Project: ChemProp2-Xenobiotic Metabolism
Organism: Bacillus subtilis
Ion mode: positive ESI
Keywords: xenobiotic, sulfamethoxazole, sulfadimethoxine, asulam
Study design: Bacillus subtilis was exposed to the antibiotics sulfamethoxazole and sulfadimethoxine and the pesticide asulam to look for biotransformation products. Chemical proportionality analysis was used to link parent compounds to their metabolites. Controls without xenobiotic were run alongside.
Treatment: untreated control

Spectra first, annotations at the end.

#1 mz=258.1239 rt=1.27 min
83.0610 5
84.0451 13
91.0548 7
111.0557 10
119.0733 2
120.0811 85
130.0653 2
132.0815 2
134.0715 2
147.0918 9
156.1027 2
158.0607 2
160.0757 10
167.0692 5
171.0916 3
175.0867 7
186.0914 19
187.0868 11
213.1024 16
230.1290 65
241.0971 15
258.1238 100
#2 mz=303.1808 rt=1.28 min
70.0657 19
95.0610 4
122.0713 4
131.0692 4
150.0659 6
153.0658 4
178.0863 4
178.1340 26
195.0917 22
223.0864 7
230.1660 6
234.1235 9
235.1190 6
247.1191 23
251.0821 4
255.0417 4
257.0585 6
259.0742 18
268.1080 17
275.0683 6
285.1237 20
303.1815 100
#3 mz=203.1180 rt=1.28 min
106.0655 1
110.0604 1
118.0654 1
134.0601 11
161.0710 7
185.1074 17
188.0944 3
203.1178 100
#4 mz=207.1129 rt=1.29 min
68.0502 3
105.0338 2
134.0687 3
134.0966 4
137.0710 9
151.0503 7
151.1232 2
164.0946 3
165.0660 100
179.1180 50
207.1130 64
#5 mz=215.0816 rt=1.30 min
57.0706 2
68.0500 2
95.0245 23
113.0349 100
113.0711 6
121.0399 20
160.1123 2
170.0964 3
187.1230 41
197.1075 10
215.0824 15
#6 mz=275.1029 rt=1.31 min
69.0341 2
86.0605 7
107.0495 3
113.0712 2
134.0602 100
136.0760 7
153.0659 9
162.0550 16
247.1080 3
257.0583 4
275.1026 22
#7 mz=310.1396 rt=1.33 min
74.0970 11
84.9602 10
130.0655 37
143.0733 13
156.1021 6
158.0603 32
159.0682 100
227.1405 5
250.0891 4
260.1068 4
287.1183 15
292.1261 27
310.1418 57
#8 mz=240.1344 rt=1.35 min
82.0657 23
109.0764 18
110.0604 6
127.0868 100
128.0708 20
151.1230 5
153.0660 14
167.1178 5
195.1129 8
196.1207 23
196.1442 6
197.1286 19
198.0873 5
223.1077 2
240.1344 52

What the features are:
1 (258.1239): Ion formula C14H16N3O2+; adduct and structure open. Confidence 0.99.
Peaks: 83.0610 = C4H7N2+ | 84.0451 = C4H6NO+ | 91.0548 = C7H7+ | 111.0557 = C5H7N2O+ | 120.0811 = C8H10N+ | 147.0918 = C9H11N2+ | 160.0757 = C10H10NO+ loss of C4H6N2O | 175.0867 = C10H11N2O+ loss of C4H5NO | 186.0914 = C12H12NO+ loss of C2H4N2O | 187.0868 = C11H11N2O+ loss of C3H5NO | 213.1024 = C13H13N2O+ loss of CH3NO | 230.1290 = C13H16N3O+ loss of CO | 241.0971 = C14H13N2O2+ loss of NH3 | 258.1238 = C14H16N3O2+ precursor
2 (303.1808): Ion C16H23N4O2+, likely [M+H]+ of C16H22N4O2; structure open.
Peaks: 70.0657 = C4H8N+ | 95.0610 = C5H7N2+ | 122.0713 = C6H8N3+ | 150.0659 = C7H8N3O+ | 153.0658 = C7H9N2O2+ | 178.0863 = C10H12NO2+ | 178.1340 = C10H16N3+ | 195.0917 = C13H11N2+ | 230.1660 = C14H20N3+ loss of C2H3NO2 | 234.1235 = C12H16N3O2+ loss of C4H7N | 235.1190 = C11H15N4O2+ loss of C5H8 | 247.1191 = C12H15N4O2+ loss of C4H8 | 303.1815 = C16H23N4O2+ precursor
3 (203.1180): Ion formula C12H15N2O+; adduct and structure open.
Peaks: 106.0655 = C7H8N+ loss of C5H7NO | 134.0601 = C8H8NO+ loss of C4H7N | 161.0710 = C9H9N2O+ loss of C3H6 | 185.1074 = C12H13N2+ loss of H2O | 188.0944 = C11H12N2O+• | 203.1178 = C12H15N2O+ precursor
4 (207.1129): Ion formula C11H15N2O2+; adduct and structure open.
Peaks: 137.0710 = C7H9N2O+ loss of C4H6O | 151.0503 = C7H7N2O2+ loss of C4H8 | 165.0660 = C8H9N2O2+ loss of C3H6 | 179.1180 = C10H15N2O+ loss of CO | 207.1130 = C11H15N2O2+ precursor
5 (215.0816): Ion C12H11N2O2+, likely [M+H]+ of C12H10N2O2; structure open.
Chance of each structure for C12H10N2O2 [M+H]+: O=C(C=Cc1ccc(O)cc1)c1cnc[nH]1 (in silico) 16% | not listed 84%
Peaks: 95.0245 = C4H3N2O+ | 113.0349 = C4H5N2O2+ | 121.0399 = C6H5N2O+ loss of C6H6O | 215.0824 = C12H11N2O2+ precursor
6 (275.1029): Ion C14H15N2O4+, likely [M+H]+ of C14H14N2O4; structure open.
Chance of each structure for C14H14N2O4 [M+H]+: O=C1NC(=Cc2ccc(O)cc2)C(=O)N2CC(O)CC12 (in silico) 16% | O=C1NC(=Cc2ccc(O)cc2)C(=O)N2CCC(O)C12 (in silico) 3% | not listed 81%
Peaks: 86.0605 = C4H8NO+ | 134.0602 = C8H8NO+ | 136.0760 = C8H10NO+ | 153.0659 = C7H9N2O2+ | 162.0550 = C9H8NO2+ | 275.1026 = C14H15N2O4+ precursor
7 (310.1396): Level 4: C14H19N3O5 | [M+H]+.
Peaks: 74.0970 = C4H12N+ | 130.0655 = C9H8N+ | 143.0733 = C10H9N+• | 156.1021 = C8H14NO2+ | 158.0603 = C10H8NO+ | 159.0682 = C10H9NO+• | 310.1418 = C14H20N3O5+ precursor
8 (240.1344): Tentative composition C11H18N3O3+. Confidence 0.64.
Peaks: 82.0657 = C5H8N+ | 109.0764 = C6H9N2+ | 110.0604 = C6H8NO+ | 127.0868 = C6H11N2O+ | 128.0708 = C6H10NO2+ | 151.1230 = C9H15N2+ loss of C2H3NO3 | 153.0660 = C7H9N2O2+ loss of C4H9NO | 167.1178 = C9H15N2O+ loss of C2H3NO2 | 195.1129 = C10H15N2O2+ loss of CH3NO | 196.1207 = C10H16N2O2+• | 196.1442 = C10H18N3O+ loss of CO2 | 197.1286 = C10H17N2O2+ loss of HNCO | 198.0873 = C8H12N3O3+ loss of C3H6 | 240.1344 = C11H18N3O3+ precursor
